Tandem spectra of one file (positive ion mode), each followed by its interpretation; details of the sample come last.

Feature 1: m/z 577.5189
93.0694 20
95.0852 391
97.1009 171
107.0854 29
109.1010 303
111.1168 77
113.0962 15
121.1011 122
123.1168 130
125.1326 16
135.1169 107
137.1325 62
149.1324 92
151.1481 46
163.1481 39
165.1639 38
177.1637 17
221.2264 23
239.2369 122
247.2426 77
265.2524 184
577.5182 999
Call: The ion is C37H69O4+. Likely class: Glycerolipids. RT 46.7 min.
Peaks:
  m/z 93.0694 C7H9+
  m/z 95.0852 C7H11+
  m/z 97.1009 C7H13+
  m/z 107.0854 C8H11+
  m/z 109.1010 C8H13+
  m/z 111.1168 C8H15+
  m/z 121.1011 C9H13+
  m/z 123.1168 C9H15+
  m/z 125.1326 C9H17+
  m/z 135.1169 C10H15+
  m/z 137.1325 C10H17+
  m/z 149.1324 C11H17+
  m/z 151.1481 C11H19+
  m/z 163.1481 C12H19+
  m/z 165.1639 C12H21+
  m/z 177.1637 C13H21+
  m/z 221.2264 C16H29+
  m/z 239.2369 C16H31O+
  m/z 247.2426 C18H31+
  m/z 265.2524 C18H33O+
  m/z 577.5182 precursor

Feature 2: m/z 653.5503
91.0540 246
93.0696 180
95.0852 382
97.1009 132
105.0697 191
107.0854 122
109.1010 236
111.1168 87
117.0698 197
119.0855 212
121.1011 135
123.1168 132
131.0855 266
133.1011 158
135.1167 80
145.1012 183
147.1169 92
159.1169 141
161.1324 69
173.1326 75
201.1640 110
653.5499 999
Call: The ion is C43H73O4+. RT 49.0 min.
Peaks:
  m/z 91.0540 C7H7+
  m/z 93.0696 C7H9+
  m/z 95.0852 C7H11+
  m/z 97.1009 C7H13+
  m/z 105.0697 C8H9+
  m/z 107.0854 C8H11+
  m/z 109.1010 C8H13+
  m/z 111.1168 C8H15+
  m/z 117.0698 C9H9+
  m/z 119.0855 C9H11+
  m/z 121.1011 C9H13+
  m/z 123.1168 C9H15+
  m/z 131.0855 C10H11+
  m/z 133.1011 C10H13+
  m/z 135.1167 C10H15+
  m/z 145.1012 C11H13+
  m/z 147.1169 C11H15+
  m/z 159.1169 C12H15+
  m/z 161.1324 C12H17+
  m/z 173.1326 C13H17+
  m/z 201.1640 C15H21+
  m/z 653.5499 precursor

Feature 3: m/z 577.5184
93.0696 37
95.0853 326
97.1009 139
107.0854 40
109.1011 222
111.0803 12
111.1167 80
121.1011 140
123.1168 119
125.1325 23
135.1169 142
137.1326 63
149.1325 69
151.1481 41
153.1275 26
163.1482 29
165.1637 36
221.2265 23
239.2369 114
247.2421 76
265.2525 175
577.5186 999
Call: The ion is C37H69O4+. Likely class: Glycerolipids. RT 56.1 min.
Peaks:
  m/z 93.0696 C7H9+
  m/z 95.0853 C7H11+
  m/z 97.1009 C7H13+
  m/z 107.0854 C8H11+
  m/z 109.1011 C8H13+
  m/z 111.1167 C8H15+
  m/z 121.1011 C9H13+
  m/z 123.1168 C9H15+
  m/z 125.1325 C9H17+
  m/z 135.1169 C10H15+
  m/z 137.1326 C10H17+
  m/z 149.1325 C11H17+
  m/z 151.1481 C11H19+
  m/z 153.1275 C10H17O+
  m/z 163.1482 C12H19+
  m/z 165.1637 C12H21+
  m/z 221.2265 C16H29+
  m/z 239.2369 C16H31O+
  m/z 247.2421 C18H31+
  m/z 265.2525 C18H33O+
  m/z 577.5186 precursor

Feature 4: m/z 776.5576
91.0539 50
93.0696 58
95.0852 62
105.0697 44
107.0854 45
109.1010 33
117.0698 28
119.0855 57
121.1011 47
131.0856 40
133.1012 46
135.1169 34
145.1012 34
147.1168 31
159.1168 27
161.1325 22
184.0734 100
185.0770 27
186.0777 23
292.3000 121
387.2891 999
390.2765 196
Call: The ion is C45H79NO7P+. RT 56.0 min.
Peaks:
  m/z 91.0539 C7H7+
  m/z 93.0696 C7H9+
  m/z 95.0852 C7H11+
  m/z 105.0697 C8H9+
  m/z 107.0854 C8H11+
  m/z 119.0855 C9H11+
  m/z 121.1011 C9H13+
  m/z 131.0856 C10H11+
  m/z 133.1012 C10H13+
  m/z 184.0734 C5H15NO4P+
  m/z 292.3000 C20H38N+
  m/z 387.2891 C25H39O3+
  m/z 390.2765 C20H41NO4P+

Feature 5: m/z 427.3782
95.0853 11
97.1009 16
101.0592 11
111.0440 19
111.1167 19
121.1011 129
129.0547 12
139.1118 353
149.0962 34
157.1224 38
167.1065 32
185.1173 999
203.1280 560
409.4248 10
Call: Ion C26H51O4+, likely [M+H]+ of C26H50O4; structure open. RT 46.8 min.
Ranked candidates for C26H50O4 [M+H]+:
  bis (2ethylhexyl) sebacate, CCCCC(CC)COC(=O)CCCCCCCCC(=O)OCC(CC)CCCC (22%)
  Dioctyl sebacate, CCCCCCCCOC(=O)CCCCCCCCC(=O)OCCCCCCCC (9%)
  other (69%)
Peaks:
  m/z 121.1011 C9H13+
  m/z 139.1118 C9H15O+
  m/z 185.1173 C10H17O3+
  m/z 203.1280 C10H19O4+

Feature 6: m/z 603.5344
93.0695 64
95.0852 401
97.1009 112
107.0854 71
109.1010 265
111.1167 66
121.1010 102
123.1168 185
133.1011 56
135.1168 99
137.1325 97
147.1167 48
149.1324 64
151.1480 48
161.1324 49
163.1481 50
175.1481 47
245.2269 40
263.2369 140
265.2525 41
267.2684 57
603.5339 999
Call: Ion C39H71O4+, likely [M+H-H2O]+ of C39H72O5; structure open. Likely class: Glycerolipids. RT 48.8 min.
Peaks:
  m/z 93.0695 C7H9+
  m/z 95.0852 C7H11+
  m/z 97.1009 C7H13+
  m/z 107.0854 C8H11+
  m/z 109.1010 C8H13+
  m/z 111.1167 C8H15+
  m/z 121.1010 C9H13+
  m/z 123.1168 C9H15+
  m/z 133.1011 C10H13+
  m/z 135.1168 C10H15+
  m/z 137.1325 C10H17+
  m/z 147.1167 C11H15+
  m/z 149.1324 C11H17+
  m/z 151.1480 C11H19+
  m/z 161.1324 C12H17+
  m/z 163.1481 C12H19+
  m/z 175.1481 C13H19+
  m/z 245.2269 C18H29+
  m/z 263.2369 C18H31O+
  m/z 265.2525 C18H33O+
  m/z 267.2684 C18H35O+
  m/z 603.5339 precursor

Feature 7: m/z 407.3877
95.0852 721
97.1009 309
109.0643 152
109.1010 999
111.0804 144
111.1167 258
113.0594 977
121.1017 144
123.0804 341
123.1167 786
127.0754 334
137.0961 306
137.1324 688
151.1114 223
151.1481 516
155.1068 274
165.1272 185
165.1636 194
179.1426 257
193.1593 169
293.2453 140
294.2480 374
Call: The ion is C27H51O2+. RT 47.3 min.
Peaks:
  m/z 95.0852 C7H11+
  m/z 97.1009 C7H13+
  m/z 109.0643 C7H9O+
  m/z 109.1010 C8H13+
  m/z 111.0804 C7H11O+
  m/z 111.1167 C8H15+
  m/z 113.0594 C6H9O2+
  m/z 121.1017 C9H13+
  m/z 123.0804 C8H11O+
  m/z 123.1167 C9H15+
  m/z 127.0754 C7H11O2+
  m/z 137.0961 C9H13O+
  m/z 137.1324 C10H17+
  m/z 151.1114 C10H15O+
  m/z 151.1481 C11H19+
  m/z 155.1068 C9H15O2+
  m/z 165.1272 C11H17O+
  m/z 165.1636 C12H21+
  m/z 179.1426 C12H19O+
  m/z 193.1593 C13H21O+

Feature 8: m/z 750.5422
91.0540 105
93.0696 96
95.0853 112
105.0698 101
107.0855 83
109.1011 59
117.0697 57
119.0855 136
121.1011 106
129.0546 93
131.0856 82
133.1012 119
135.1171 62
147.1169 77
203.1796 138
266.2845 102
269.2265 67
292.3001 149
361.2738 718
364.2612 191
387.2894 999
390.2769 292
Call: The ion is C43H77NO7P+. RT 55.6 min.
Peaks:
  m/z 91.0540 C7H7+
  m/z 93.0696 C7H9+
  m/z 95.0853 C7H11+
  m/z 105.0698 C8H9+
  m/z 107.0855 C8H11+
  m/z 109.1011 C8H13+
  m/z 117.0697 C9H9+
  m/z 119.0855 C9H11+
  m/z 121.1011 C9H13+
  m/z 129.0546 C6H9O3+
  m/z 131.0856 C10H11+
  m/z 133.1012 C10H13+
  m/z 135.1171 C10H15+
  m/z 147.1169 C11H15+
  m/z 203.1796 C15H23+
  m/z 266.2845 C18H36N+
  m/z 269.2265 C20H29+
  m/z 292.3001 C20H38N+
  m/z 361.2738 C23H37O3+
  m/z 364.2612 C18H39NO4P+
  m/z 387.2894 C25H39O3+
  m/z 390.2769 C20H41NO4P+

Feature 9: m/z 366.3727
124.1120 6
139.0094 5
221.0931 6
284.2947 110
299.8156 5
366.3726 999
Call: The ion is C24H48NO+. RT 41.7 min.
Ranked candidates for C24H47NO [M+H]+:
  N-cyclohexyloctadecanamide, CCCCCCCCCCCCCCCCCC(=O)NC1CCCCC1 (14%)
  other (86%)
Peaks:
  m/z 124.1120 C8H14N+
  m/z 284.2947 C18H38NO+
  m/z 366.3726 precursor

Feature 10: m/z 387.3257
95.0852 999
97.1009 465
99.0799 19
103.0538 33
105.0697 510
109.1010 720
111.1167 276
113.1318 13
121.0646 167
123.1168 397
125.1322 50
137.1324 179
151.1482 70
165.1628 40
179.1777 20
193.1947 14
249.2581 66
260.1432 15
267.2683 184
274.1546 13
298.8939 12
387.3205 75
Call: The ion is C26H43O2+. RT 42.7 min.
Peaks:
  m/z 95.0852 C7H11+
  m/z 97.1009 C7H13+
  m/z 105.0697 C8H9+
  m/z 109.1010 C8H13+
  m/z 111.1167 C8H15+
  m/z 121.0646 C8H9O+
  m/z 123.1168 C9H15+
  m/z 125.1322 C9H17+
  m/z 137.1324 C10H17+
  m/z 151.1482 C11H19+
  m/z 249.2581 C18H33+
  m/z 267.2683 C18H35O+

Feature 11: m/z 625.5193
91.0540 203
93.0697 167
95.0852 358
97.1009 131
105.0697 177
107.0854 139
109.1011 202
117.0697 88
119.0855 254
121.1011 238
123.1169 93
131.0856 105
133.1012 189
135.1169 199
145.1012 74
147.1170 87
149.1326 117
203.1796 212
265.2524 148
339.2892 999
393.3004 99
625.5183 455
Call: Ion C41H69O4+, likely [M+H-H2O]+ of C41H70O5; structure open. Likely class: Glycerolipids. RT 53.9 min.
Peaks:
  m/z 91.0540 C7H7+
  m/z 93.0697 C7H9+
  m/z 95.0852 C7H11+
  m/z 97.1009 C7H13+
  m/z 105.0697 C8H9+
  m/z 107.0854 C8H11+
  m/z 109.1011 C8H13+
  m/z 117.0697 C9H9+
  m/z 119.0855 C9H11+
  m/z 121.1011 C9H13+
  m/z 123.1169 C9H15+
  m/z 131.0856 C10H11+
  m/z 133.1012 C10H13+
  m/z 135.1169 C10H15+
  m/z 145.1012 C11H13+
  m/z 147.1170 C11H15+
  m/z 149.1326 C11H17+
  m/z 203.1796 C15H23+
  m/z 265.2524 C18H33O+
  m/z 339.2892 C21H39O3+
  m/z 393.3004 C24H41O4+
  m/z 625.5183 precursor

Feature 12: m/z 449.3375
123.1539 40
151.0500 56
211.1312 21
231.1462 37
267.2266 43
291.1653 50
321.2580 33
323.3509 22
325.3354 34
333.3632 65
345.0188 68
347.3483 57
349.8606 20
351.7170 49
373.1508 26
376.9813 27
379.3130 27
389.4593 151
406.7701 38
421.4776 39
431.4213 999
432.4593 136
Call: No annotation. RT 41.4 min.

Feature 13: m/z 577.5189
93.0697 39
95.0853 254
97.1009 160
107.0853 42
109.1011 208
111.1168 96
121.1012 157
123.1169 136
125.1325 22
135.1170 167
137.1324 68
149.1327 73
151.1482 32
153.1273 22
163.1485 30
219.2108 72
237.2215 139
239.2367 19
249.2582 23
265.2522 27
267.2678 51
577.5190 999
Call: The ion is C37H69O4+. RT 47.7 min.
Peaks:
  m/z 93.0697 C7H9+
  m/z 95.0853 C7H11+
  m/z 97.1009 C7H13+
  m/z 107.0853 C8H11+
  m/z 109.1011 C8H13+
  m/z 111.1168 C8H15+
  m/z 121.1012 C9H13+
  m/z 123.1169 C9H15+
  m/z 125.1325 C9H17+
  m/z 135.1170 C10H15+
  m/z 137.1324 C10H17+
  m/z 149.1327 C11H17+
  m/z 151.1482 C11H19+
  m/z 153.1273 C10H17O+
  m/z 163.1485 C12H19+
  m/z 219.2108 C16H27+
  m/z 237.2215 C16H29O+
  m/z 239.2367 C16H31O+
  m/z 249.2582 C18H33+
  m/z 265.2522 C18H33O+
  m/z 267.2678 C18H35O+
  m/z 577.5190 precursor

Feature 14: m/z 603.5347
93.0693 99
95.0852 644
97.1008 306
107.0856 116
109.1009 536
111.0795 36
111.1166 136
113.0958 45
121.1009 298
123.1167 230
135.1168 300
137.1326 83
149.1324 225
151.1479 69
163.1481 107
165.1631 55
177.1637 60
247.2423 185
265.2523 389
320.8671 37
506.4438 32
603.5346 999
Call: Ion C39H71O4+, likely [M+H-H2O]+ of C39H72O5; structure open. RT 47.5 min.
Peaks:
  m/z 93.0693 C7H9+
  m/z 95.0852 C7H11+
  m/z 97.1008 C7H13+
  m/z 107.0856 C8H11+
  m/z 109.1009 C8H13+
  m/z 111.0795 C7H11O+
  m/z 111.1166 C8H15+
  m/z 113.0958 C7H13O+
  m/z 121.1009 C9H13+
  m/z 123.1167 C9H15+
  m/z 135.1168 C10H15+
  m/z 137.1326 C10H17+
  m/z 149.1324 C11H17+
  m/z 151.1479 C11H19+
  m/z 163.1481 C12H19+
  m/z 165.1631 C12H21+
  m/z 177.1637 C13H21+
  m/z 247.2423 C18H31+
  m/z 265.2523 C18H33O+
  m/z 603.5346 precursor

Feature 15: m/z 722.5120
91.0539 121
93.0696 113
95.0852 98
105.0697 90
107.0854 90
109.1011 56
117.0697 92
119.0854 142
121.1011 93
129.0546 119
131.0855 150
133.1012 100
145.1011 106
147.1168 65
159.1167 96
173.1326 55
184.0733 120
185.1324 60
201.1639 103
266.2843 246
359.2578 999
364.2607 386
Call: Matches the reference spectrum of PE O-36:6: C41H72NO7P, ion [M+H]+. RT 53.0 min.
Peaks:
  m/z 91.0539 C7H7+
  m/z 93.0696 C7H9+
  m/z 95.0852 C7H11+
  m/z 105.0697 C8H9+
  m/z 107.0854 C8H11+
  m/z 109.1011 C8H13+
  m/z 117.0697 C9H9+
  m/z 119.0854 C9H11+
  m/z 121.1011 C9H13+
  m/z 129.0546 C6H9O3+
  m/z 131.0855 C10H11+
  m/z 133.1012 C10H13+
  m/z 145.1011 C11H13+
  m/z 147.1168 C11H15+
  m/z 159.1167 C12H15+
  m/z 173.1326 C13H17+
  m/z 184.0733 C5H15NO4P+
  m/z 185.1324 C14H17+
  m/z 201.1639 C15H21+
  m/z 266.2843 C18H36N+
  m/z 359.2578 C23H35O3+
  m/z 364.2607 C18H39NO4P+

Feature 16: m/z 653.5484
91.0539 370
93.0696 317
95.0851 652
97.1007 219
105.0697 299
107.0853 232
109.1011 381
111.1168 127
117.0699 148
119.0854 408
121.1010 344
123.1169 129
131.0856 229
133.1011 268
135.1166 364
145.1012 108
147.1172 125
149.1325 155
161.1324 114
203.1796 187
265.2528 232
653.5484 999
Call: The ion is C43H73O4+. RT 47.9 min.
Peaks:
  m/z 91.0539 C7H7+
  m/z 93.0696 C7H9+
  m/z 95.0851 C7H11+
  m/z 97.1007 C7H13+
  m/z 105.0697 C8H9+
  m/z 107.0853 C8H11+
  m/z 109.1011 C8H13+
  m/z 111.1168 C8H15+
  m/z 117.0699 C9H9+
  m/z 119.0854 C9H11+
  m/z 121.1010 C9H13+
  m/z 123.1169 C9H15+
  m/z 131.0856 C10H11+
  m/z 133.1011 C10H13+
  m/z 135.1166 C10H15+
  m/z 145.1012 C11H13+
  m/z 147.1172 C11H15+
  m/z 149.1325 C11H17+
  m/z 161.1324 C12H17+
  m/z 203.1796 C15H23+
  m/z 265.2528 C18H33O+
  m/z 653.5484 precursor

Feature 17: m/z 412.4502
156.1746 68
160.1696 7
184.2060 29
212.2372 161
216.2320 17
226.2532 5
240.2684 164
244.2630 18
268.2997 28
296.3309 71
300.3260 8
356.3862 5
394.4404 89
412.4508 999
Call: Ion C27H58NO+, likely [M+H]+ of C27H57NO; structure open. RT 53.2 min.
Peaks:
  m/z 156.1746 C10H22N+
  m/z 160.1696 C9H22NO+
  m/z 184.2060 C12H26N+
  m/z 212.2372 C14H30N+
  m/z 216.2320 C13H30NO+
  m/z 240.2684 C16H34N+
  m/z 244.2630 C15H34NO+
  m/z 268.2997 C18H38N+
  m/z 296.3309 C20H42N+
  m/z 300.3260 C19H42NO+
  m/z 394.4404 C27H56N+
  m/z 412.4508 precursor

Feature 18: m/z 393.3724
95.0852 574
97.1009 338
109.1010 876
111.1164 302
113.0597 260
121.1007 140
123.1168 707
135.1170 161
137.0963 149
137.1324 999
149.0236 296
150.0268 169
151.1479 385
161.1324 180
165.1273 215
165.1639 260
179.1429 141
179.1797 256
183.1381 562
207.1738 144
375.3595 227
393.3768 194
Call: Best ion formula, uncertain: C26H49O2+. RT 43.5 min.
Peaks:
  m/z 95.0852 C7H11+
  m/z 97.1009 C7H13+
  m/z 109.1010 C8H13+
  m/z 111.1164 C8H15+
  m/z 113.0597 C6H9O2+
  m/z 121.1007 C9H13+
  m/z 123.1168 C9H15+
  m/z 135.1170 C10H15+
  m/z 137.0963 C9H13O+
  m/z 137.1324 C10H17+
  m/z 151.1479 C11H19+
  m/z 161.1324 C12H17+
  m/z 165.1273 C11H17O+
  m/z 165.1639 C12H21+
  m/z 179.1429 C12H19O+
  m/z 179.1797 C13H23+
  m/z 183.1381 C11H19O2+
  m/z 207.1738 C14H23O+
  m/z 393.3768 precursor

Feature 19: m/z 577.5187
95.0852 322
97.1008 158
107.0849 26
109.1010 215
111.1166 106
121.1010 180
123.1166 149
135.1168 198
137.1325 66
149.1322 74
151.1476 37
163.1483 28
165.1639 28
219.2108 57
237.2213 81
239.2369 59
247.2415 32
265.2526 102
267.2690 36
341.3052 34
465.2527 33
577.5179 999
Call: The ion is C37H69O4+. RT 50.0 min.
Peaks:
  m/z 95.0852 C7H11+
  m/z 97.1008 C7H13+
  m/z 107.0849 C8H11+
  m/z 109.1010 C8H13+
  m/z 111.1166 C8H15+
  m/z 121.1010 C9H13+
  m/z 123.1166 C9H15+
  m/z 135.1168 C10H15+
  m/z 137.1325 C10H17+
  m/z 149.1322 C11H17+
  m/z 151.1476 C11H19+
  m/z 163.1483 C12H19+
  m/z 165.1639 C12H21+
  m/z 219.2108 C16H27+
  m/z 237.2213 C16H29O+
  m/z 239.2369 C16H31O+
  m/z 247.2415 C18H31+
  m/z 265.2526 C18H33O+
  m/z 267.2690 C18H35O+
  m/z 341.3052 C21H41O3+
  m/z 577.5179 precursor

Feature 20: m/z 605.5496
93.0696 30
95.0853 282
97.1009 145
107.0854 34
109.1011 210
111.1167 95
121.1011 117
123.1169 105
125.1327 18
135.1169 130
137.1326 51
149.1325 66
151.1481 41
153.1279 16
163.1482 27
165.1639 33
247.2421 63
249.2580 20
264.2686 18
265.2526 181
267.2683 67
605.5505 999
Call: Ion C39H73O4+, likely [M+H-H2O]+ of C39H74O5; structure open. Likely class: Glycerolipids. RT 53.9 min.
Peaks:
  m/z 93.0696 C7H9+
  m/z 95.0853 C7H11+
  m/z 97.1009 C7H13+
  m/z 107.0854 C8H11+
  m/z 109.1011 C8H13+
  m/z 111.1167 C8H15+
  m/z 121.1011 C9H13+
  m/z 123.1169 C9H15+
  m/z 125.1327 C9H17+
  m/z 135.1169 C10H15+
  m/z 137.1326 C10H17+
  m/z 149.1325 C11H17+
  m/z 151.1481 C11H19+
  m/z 153.1279 C10H17O+
  m/z 163.1482 C12H19+
  m/z 165.1639 C12H21+
  m/z 247.2421 C18H31+
  m/z 249.2580 C18H33+
  m/z 265.2526 C18H33O+
  m/z 267.2683 C18H35O+
  m/z 605.5505 precursor

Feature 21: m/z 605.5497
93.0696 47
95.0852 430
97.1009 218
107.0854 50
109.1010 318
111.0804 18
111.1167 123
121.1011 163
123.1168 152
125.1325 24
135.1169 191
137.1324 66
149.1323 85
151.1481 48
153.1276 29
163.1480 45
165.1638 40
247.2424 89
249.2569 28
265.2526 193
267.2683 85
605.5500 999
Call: Ion C39H73O4+, likely [M+H-H2O]+ of C39H74O5; structure open. RT 52.9 min.
Peaks:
  m/z 93.0696 C7H9+
  m/z 95.0852 C7H11+
  m/z 97.1009 C7H13+
  m/z 107.0854 C8H11+
  m/z 109.1010 C8H13+
  m/z 111.0804 C7H11O+
  m/z 111.1167 C8H15+
  m/z 121.1011 C9H13+
  m/z 123.1168 C9H15+
  m/z 125.1325 C9H17+
  m/z 135.1169 C10H15+
  m/z 137.1324 C10H17+
  m/z 149.1323 C11H17+
  m/z 151.1481 C11H19+
  m/z 153.1276 C10H17O+
  m/z 163.1480 C12H19+
  m/z 165.1638 C12H21+
  m/z 247.2424 C18H31+
  m/z 249.2569 C18H33+
  m/z 265.2526 C18H33O+
  m/z 267.2683 C18H35O+
  m/z 605.5500 precursor

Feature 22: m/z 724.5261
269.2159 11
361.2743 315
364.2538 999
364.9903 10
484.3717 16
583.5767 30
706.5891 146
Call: The ion is C41H75NO7P+. RT 56.3 min.
Peaks:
  m/z 361.2743 C23H37O3+

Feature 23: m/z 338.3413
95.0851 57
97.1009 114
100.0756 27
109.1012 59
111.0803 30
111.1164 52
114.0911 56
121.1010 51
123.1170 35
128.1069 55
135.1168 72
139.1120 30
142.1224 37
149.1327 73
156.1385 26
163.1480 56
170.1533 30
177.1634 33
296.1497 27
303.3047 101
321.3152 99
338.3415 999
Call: Ion C22H44NO+, likely [M+H]+ of C22H43NO; structure open. RT 44.9 min.
Peaks:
  m/z 95.0851 C7H11+
  m/z 97.1009 C7H13+
  m/z 100.0756 C5H10NO+
  m/z 109.1012 C8H13+
  m/z 111.0803 C7H11O+
  m/z 111.1164 C8H15+
  m/z 114.0911 C6H12NO+
  m/z 121.1010 C9H13+
  m/z 123.1170 C9H15+
  m/z 128.1069 C7H14NO+
  m/z 135.1168 C10H15+
  m/z 139.1120 C9H15O+
  m/z 142.1224 C8H16NO+
  m/z 149.1327 C11H17+
  m/z 156.1385 C9H18NO+
  m/z 163.1480 C12H19+
  m/z 170.1533 C10H20NO+
  m/z 177.1634 C13H21+
  m/z 303.3047 C22H39+
  m/z 321.3152 C22H41O+
  m/z 338.3415 precursor

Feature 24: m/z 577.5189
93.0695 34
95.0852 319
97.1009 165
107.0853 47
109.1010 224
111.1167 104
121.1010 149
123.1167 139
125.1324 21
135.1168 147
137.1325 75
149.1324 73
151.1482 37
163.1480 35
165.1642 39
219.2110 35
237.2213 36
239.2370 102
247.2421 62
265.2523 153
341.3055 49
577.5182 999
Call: The ion is C37H69O4+. Likely class: Glycerolipids. RT 48.9 min.
Peaks:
  m/z 93.0695 C7H9+
  m/z 95.0852 C7H11+
  m/z 97.1009 C7H13+
  m/z 107.0853 C8H11+
  m/z 109.1010 C8H13+
  m/z 111.1167 C8H15+
  m/z 121.1010 C9H13+
  m/z 123.1167 C9H15+
  m/z 125.1324 C9H17+
  m/z 135.1168 C10H15+
  m/z 137.1325 C10H17+
  m/z 149.1324 C11H17+
  m/z 151.1482 C11H19+
  m/z 163.1480 C12H19+
  m/z 165.1642 C12H21+
  m/z 219.2110 C16H27+
  m/z 237.2213 C16H29O+
  m/z 239.2370 C16H31O+
  m/z 247.2421 C18H31+
  m/z 265.2523 C18H33O+
  m/z 341.3055 C21H41O3+
  m/z 577.5182 precursor

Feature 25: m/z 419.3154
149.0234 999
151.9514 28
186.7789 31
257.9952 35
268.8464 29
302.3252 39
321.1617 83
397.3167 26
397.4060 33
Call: Ion C26H43O4+, likely [M+H]+ of C26H42O4; structure open. Likely class: Benzene and substituted derivatives. RT 39.8 min.
Ranked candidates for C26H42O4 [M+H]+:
  Diisononyl phthalate, CC(C)CCCCCCOC(=O)c1ccccc1C(=O)OCCCCCCC(C)C (30%)
  Octyl decyl phthalate, CCCCCCCCCCOC(=O)c1ccccc1C(=O)OCCCCCCCC (5%)
  2-O-(5-methylhexyl) 1-O-undecyl benzene-1,2-dicarboxylate, CCCCCCCCCCCOC(=O)c1ccccc1C(=O)OCCCCC(C)C (4%)
  1-O-dodecyl 2-O-(4-methylpentyl) benzene-1,2-dicarboxylate, CCCCCCCCCCCCOC(=O)c1ccccc1C(=O)OCCCC(C)C (4%)
  Dinonyl phthalate, CCCCCCCCCOC(=O)c1ccccc1C(=O)OCCCCCCCCC (4%)
  other (53%)
Peaks:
  m/z 149.0234 C8H5O3+

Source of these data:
Organism: Homo sapiens
Instrument: LTQ Orbitrap Velos
Study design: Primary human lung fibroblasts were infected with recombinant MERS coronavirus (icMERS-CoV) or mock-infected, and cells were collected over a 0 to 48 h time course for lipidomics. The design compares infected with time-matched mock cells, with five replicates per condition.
Material: primary lung fibroblasts
Treatment: icMERS-CoV infection
Method: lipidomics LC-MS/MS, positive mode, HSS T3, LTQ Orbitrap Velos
Time: 12 h
Project: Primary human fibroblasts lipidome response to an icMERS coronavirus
